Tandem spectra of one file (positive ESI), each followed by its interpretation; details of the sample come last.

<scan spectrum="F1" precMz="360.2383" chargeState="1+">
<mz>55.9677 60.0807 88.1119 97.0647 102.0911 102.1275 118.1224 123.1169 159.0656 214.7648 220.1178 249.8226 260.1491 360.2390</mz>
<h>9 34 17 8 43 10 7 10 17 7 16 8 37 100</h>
<label>"" "C3H10N+" "C5H14N+" "C6H9O+" "C5H12NO+" "C6H16N+" "C6H16NO+" "C9H15+" "C7H11O4+" "" "C9H18NO5+" "" "C12H22NO5+" "C18H34NO6+ precursor"</label>
</scan>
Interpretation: Composition C18H34NO6+; not identified further. (p = 0.98). tR 0.7 min. Energy setting: 30.

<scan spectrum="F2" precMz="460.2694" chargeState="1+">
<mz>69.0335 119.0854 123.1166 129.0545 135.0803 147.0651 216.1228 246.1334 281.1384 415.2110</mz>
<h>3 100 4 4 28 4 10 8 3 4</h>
<label>"" "C9H11+" "" "C6H9O3+" "C9H11O+" "" "C10H18NO4+" "C11H20NO5+" "" ""</label>
</scan>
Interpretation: The ion is best explained as C26H38NO6+. tR 0.9 min. Energy setting: 30.

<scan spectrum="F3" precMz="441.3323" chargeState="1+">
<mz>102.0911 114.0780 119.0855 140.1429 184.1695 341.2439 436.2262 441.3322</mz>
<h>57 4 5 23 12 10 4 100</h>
<label>"C5H12NO+" "" "C9H11+" "C9H18N+" "C11H22NO+" "" "" "C24H45N2O5+ precursor"</label>
</scan>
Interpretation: C24H45N2O5+; most likely C24H44N2O5 as [M+H]+. No structure assigned. Class: Piperidines. (p = 0.97). tR 0.8 min. Energy setting: 30.
Ranked candidates for C24H44N2O5 [M+H]+: CC1(C)CC(OC(=O)CCC(=O)OC2CC(C)(C)N(CCO)C(C)(C)C2)CC(C)(C)N1 (in silico) (0.12); not listed (0.88)

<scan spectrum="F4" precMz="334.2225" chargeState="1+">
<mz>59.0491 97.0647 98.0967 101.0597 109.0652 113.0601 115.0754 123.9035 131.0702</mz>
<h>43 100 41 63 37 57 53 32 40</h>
<label>"C3H7O+" "C6H9O+" "" "C5H9O2+" "C7H9O+" "C6H9O2+" "C6H11O2+" "" "C6H11O3+"</label>
</scan>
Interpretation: Composition C16H32NO6+; not identified further. (p = 0.96). tR 0.9 min. Energy setting: 30.

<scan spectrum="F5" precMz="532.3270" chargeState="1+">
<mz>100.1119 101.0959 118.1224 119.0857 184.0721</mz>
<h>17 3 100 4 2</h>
<label>"C6H14N+" "" "C6H16NO+" "" ""</label>
</scan>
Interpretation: Ion formula probably C30H46NO7+. Another ion of the same compound would help confirm this. (p = 0.71). tR 0.8 min. Energy setting: 30.

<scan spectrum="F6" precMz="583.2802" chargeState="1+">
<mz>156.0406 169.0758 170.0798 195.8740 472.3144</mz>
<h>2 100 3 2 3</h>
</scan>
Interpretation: Not annotated. tR 0.9 min. Energy setting: 30.

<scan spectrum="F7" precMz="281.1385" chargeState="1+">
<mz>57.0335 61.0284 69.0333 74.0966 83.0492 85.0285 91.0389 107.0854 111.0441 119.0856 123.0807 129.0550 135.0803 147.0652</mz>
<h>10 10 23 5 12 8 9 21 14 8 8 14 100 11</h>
<label>"C3H5O+" "C2H5O2+" "C4H5O+" "" "C5H7O+" "C4H5O2+" "C3H7O3+" "C8H11+" "C6H7O2+" "C9H11+" "C8H11O+" "C6H9O3+" "C9H11O+" "C6H11O4+"</label>
</scan>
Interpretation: Composition C15H21O5+; not identified further. (p = 1.00). tR 0.9 min. Energy setting: 30.
Ranked candidates for C15H22O6 [M+H-H2O]+: Cc1ccc(C2OC(CO)C(O)C(C(O)CO)O2)cc1C (0.27); Cc1ccc(C2OCC(O)C(C(O)C(O)CO)O2)cc1C (0.09); Cc1ccc(C2OCC(O)C(C(O)C(O)CO)O2)c(C)c1 (0.07); not listed (0.57)

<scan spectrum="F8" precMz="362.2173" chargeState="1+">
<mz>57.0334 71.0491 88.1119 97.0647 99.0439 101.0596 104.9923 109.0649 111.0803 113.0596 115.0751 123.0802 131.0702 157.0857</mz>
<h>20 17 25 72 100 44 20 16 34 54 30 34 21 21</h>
<label>"C3H5O+" "C4H7O+" "" "C6H9O+" "C5H7O2+" "C5H9O2+" "" "C7H9O+" "C7H11O+" "C6H9O2+" "C6H11O2+" "C8H11O+" "C6H11O3+" "C8H13O3+"</label>
</scan>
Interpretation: Composition C17H32NO7+; not identified further. (p = 0.98). tR 0.6 min. Energy setting: 30.

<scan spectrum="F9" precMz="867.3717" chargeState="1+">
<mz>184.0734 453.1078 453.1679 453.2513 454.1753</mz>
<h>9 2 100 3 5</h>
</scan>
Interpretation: No annotation. tR 0.9 min. Energy setting: 30.

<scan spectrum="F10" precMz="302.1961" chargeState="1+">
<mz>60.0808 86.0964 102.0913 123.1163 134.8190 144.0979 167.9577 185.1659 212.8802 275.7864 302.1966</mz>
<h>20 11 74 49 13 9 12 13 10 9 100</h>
<label>"C3H10N+" "C5H12N+" "C5H12NO+" "C9H15+" "" "" "" "" "" "" "C15H28NO5+ precursor"</label>
</scan>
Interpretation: Composition C15H28NO5+; not identified further. (p = 0.99). tR 0.8 min. Energy setting: 30.

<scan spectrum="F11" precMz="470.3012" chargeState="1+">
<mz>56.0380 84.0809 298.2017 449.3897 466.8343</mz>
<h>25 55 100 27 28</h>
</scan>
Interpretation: No confident match or formula. tR 0.7 min. Energy setting: 30.

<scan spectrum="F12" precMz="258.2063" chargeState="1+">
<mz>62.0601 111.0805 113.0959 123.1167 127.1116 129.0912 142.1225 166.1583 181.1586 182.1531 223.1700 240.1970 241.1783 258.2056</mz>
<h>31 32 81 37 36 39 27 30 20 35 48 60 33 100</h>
<label>"C2H8NO+" "C7H11O+" "C7H13O+" "C9H15+" "C8H15O+" "C7H13O2+" "C8H16NO+" "C11H20N+ loss of C3H8O3" "C12H21O+ loss of C2H7NO2" "C11H20NO+ loss of C3H8O2" "" "" "" "C14H28NO3+ precursor"</label>
</scan>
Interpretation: Composition C14H28NO3+; not identified further. (p = 0.92). tR 0.9 min. Energy setting: 30.

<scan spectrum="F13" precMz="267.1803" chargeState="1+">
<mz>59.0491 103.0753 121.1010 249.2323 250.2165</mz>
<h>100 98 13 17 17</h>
<label>"C3H7O+" "C5H11O2+" "C9H13+" "" ""</label>
</scan>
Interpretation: C12H27O6+; most likely C12H26O6 as [M+H]+. No structure assigned. Class: Organooxygen compounds. (p = 0.97). tR 0.8 min. Energy setting: 30.
Ranked candidates for C12H26O6 [M+H]+: 2,5,8,11,14,17-Hexaoxaoctadecane, COCCOCCOCCOCCOCCOC (0.30); not listed (0.70)

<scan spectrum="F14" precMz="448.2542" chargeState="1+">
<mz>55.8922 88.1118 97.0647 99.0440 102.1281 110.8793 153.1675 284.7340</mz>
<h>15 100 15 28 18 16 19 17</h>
<label>"" "C5H14N+" "C6H9O+" "C5H7O2+" "C6H16N+" "" "" ""</label>
</scan>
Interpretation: Composition C21H38NO9+; not identified further. Another ion of the same compound would help confirm this. (p = 0.91). tR 0.6 min. Energy setting: 30.

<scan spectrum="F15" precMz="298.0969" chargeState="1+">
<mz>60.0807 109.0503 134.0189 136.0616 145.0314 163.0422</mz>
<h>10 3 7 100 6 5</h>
<label>"C3H10N+" "" "" "C5H6N5+" "C6H9O2S+" "C6H11O3S+"</label>
</scan>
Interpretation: Composition C11H16N5O3S+; not identified further. (p = 1.00). tR 0.7 min. Energy setting: 30.

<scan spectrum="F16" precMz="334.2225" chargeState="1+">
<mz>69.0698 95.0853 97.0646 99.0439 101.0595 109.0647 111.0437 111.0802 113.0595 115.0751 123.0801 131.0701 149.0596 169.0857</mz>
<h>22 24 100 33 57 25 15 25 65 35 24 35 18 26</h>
<label>"C5H9+" "C7H11+" "C6H9O+" "C5H7O2+" "C5H9O2+" "C7H9O+" "C6H7O2+" "C7H11O+" "C6H9O2+" "C6H11O2+" "C8H11O+" "C6H11O3+" "C9H9O2+" "C9H13O3+"</label>
</scan>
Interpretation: C16H32NO6+; most likely C16H28O6 as [M+NH4]+. No structure assigned. (p = 0.95). tR 0.6 min. Energy setting: 30.

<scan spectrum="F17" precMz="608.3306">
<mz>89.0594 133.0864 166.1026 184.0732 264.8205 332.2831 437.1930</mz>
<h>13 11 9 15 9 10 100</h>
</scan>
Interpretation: Unknown. tR 0.8 min. Energy setting: 30.

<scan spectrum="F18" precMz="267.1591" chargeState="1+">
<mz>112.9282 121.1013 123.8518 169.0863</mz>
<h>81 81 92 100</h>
<label>"" "C9H13+" "" "C9H13O3+ loss of C6H10O"</label>
</scan>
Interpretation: Composition C15H23O4+; not identified further. (p = 0.94). tR 0.6 min. Energy setting: 30.

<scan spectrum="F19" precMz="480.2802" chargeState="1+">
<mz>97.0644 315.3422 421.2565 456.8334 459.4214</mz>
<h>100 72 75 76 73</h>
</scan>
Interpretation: No confident match or formula. tR 0.6 min. Energy setting: 30.

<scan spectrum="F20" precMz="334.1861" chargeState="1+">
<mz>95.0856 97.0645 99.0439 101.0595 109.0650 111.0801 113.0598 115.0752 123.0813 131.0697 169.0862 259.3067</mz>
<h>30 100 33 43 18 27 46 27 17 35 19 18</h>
<label>"C7H11+" "C6H9O+" "C5H7O2+" "C5H9O2+" "C7H9O+" "C7H11O+" "C6H9O2+" "C6H11O2+" "" "C6H11O3+" "C9H13O3+" ""</label>
</scan>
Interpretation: Composition C15H28NO7+; not identified further. (p = 0.97). tR 0.5 min. Energy setting: 30.

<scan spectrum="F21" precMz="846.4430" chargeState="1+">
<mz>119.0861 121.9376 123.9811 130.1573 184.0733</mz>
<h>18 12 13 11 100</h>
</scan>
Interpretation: No confident match or formula. tR 0.7 min. Energy setting: 30.

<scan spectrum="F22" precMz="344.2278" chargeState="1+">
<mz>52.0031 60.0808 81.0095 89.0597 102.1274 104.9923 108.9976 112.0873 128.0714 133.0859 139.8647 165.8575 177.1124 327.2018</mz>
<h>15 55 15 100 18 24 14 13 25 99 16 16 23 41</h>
<label>"" "" "" "C4H9O2+" "" "" "" "" "" "C6H13O3+" "" "" "C8H17O4+" "C14H31O8+ loss of NH3"</label>
</scan>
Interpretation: Composition C14H34NO8+; not identified further. (p = 1.00). tR 0.8 min. Energy setting: 30.

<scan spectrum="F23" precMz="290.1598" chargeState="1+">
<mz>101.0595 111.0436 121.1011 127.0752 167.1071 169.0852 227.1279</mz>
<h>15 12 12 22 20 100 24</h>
<label>"C5H9O2+" "C6H7O2+" "C9H13+" "C7H11O2+" "C10H15O2+" "C9H13O3+" "C12H19O4+ loss of CH5NO2"</label>
</scan>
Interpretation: C13H24NO6+; most likely C13H20O6 as [M+NH4]+. No structure assigned. (p = 0.90). tR 0.6 min. Energy setting: 30.
Ranked candidates for C13H20O6 [M+NH4]+: 6,8-dioxotridecanedioic acid, O=C(O)CCCCC(=O)CC(=O)CCCCC(=O)O (0.05); CCC1CC(=O)OC(C)CC(=O)OC(C)CC(=O)O1 (0.03); CC(C)(CC(=O)CC(=O)CC(C)(C)C(=O)O)C(=O)O (in silico) (0.03); not listed (0.89)

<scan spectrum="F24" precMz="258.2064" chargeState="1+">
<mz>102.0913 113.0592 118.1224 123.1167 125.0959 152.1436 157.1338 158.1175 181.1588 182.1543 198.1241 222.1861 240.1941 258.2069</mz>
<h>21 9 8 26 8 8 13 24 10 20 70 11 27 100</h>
<label>"C5H12NO+" "C6H9O2+" "C6H16NO+" "C9H15+" "C8H13O+" "C10H18N+" "" "C8H16NO2+" "C12H21O+ loss of C2H7NO2" "C11H20NO+ loss of C3H8O2" "" "" "" "C14H28NO3+ precursor"</label>
</scan>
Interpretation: Composition C14H28NO3+; not identified further. (p = 0.91). tR 0.8 min. Energy setting: 30.

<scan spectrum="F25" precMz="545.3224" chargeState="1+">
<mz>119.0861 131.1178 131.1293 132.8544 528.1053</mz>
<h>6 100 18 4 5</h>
<label>"" "C6H15N2O+" "C5H15N4+" "" ""</label>
</scan>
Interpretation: Ion C29H40F3N6O+; neutral C29H39F3N6O, RDBE 12; structure open. tR 0.9 min. Energy setting: 30.

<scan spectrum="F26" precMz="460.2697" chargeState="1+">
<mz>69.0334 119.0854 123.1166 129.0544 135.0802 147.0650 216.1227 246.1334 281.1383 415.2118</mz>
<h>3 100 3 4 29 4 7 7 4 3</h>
<label>"" "C9H11+" "" "C6H9O3+" "C9H11O+" "" "C10H18NO4+" "C11H20NO5+" "" ""</label>
</scan>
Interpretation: Formula only (level 4): ion C26H38NO6+; adduct uncertain. tR 0.6 min. Energy setting: 30.

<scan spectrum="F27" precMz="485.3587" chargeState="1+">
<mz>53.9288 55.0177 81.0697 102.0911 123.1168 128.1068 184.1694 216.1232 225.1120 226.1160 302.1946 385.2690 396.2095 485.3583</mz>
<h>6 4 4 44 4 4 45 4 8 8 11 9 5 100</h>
<label>"" "C3H3O+" "C6H9+" "C5H12NO+" "C9H15+" "C7H14NO+" "C11H22NO+" "C10H18NO4+" "C12H17O4+" "" "" "C20H37N2O5+" "" "C26H49N2O6+ precursor"</label>
</scan>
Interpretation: Composition C26H49N2O6+; not identified further. (p = 1.00). tR 0.9 min. Energy setting: 30.

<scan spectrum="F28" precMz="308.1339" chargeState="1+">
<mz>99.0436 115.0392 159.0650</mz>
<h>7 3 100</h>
<label>"C5H7O2+" "" "C7H11O4+"</label>
</scan>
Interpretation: Composition C12H22NO8+; not identified further. (p = 0.99). tR 0.8 min. Energy setting: 30.

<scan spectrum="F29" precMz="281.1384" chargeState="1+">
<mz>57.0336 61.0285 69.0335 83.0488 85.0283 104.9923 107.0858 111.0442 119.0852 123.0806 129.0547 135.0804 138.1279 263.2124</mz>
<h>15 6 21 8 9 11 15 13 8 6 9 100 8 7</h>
<label>"C3H5O+" "C2H5O2+" "C4H5O+" "C5H7O+" "C4H5O2+" "" "C8H11+" "C6H7O2+" "C9H11+" "C8H11O+" "C6H9O3+" "C9H11O+" "" ""</label>
</scan>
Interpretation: Composition C15H21O5+; not identified further. (p = 1.00). tR 0.8 min. Energy setting: 30.
Ranked candidates for C15H22O6 [M+H-H2O]+: Cc1ccc(C2OC(CO)C(O)C(C(O)CO)O2)cc1C (0.27); Cc1ccc(C2OCC(O)C(C(O)C(O)CO)O2)cc1C (0.09); Cc1ccc(C2OCC(O)C(C(O)C(O)CO)O2)c(C)c1 (0.07); not listed (0.57)

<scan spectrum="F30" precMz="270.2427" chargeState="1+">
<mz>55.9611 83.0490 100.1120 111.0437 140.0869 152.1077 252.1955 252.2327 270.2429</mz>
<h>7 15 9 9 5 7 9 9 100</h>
<label>"" "C5H7O+" "C6H14N+" "C6H7O2+" "" "" "" "C16H30NO+ loss of H2O" "C16H32NO2+ precursor"</label>
</scan>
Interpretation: Composition C16H32NO2+; not identified further. (p = 0.94). tR 0.9 min. Energy setting: 30.

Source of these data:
Sample origin: Caenorhabditis elegans
Acquired on: Thermo Orbitrap ID-X Tribrid
Method: positive mode lipidomics, C18
Medium: NGM plates with OP50, 51 mM NaCl
Genotype: wild type
Time: day 1 adult
Material: whole worms (day 1 adults)
This injection: sample source: C.Elegans tissue
Title: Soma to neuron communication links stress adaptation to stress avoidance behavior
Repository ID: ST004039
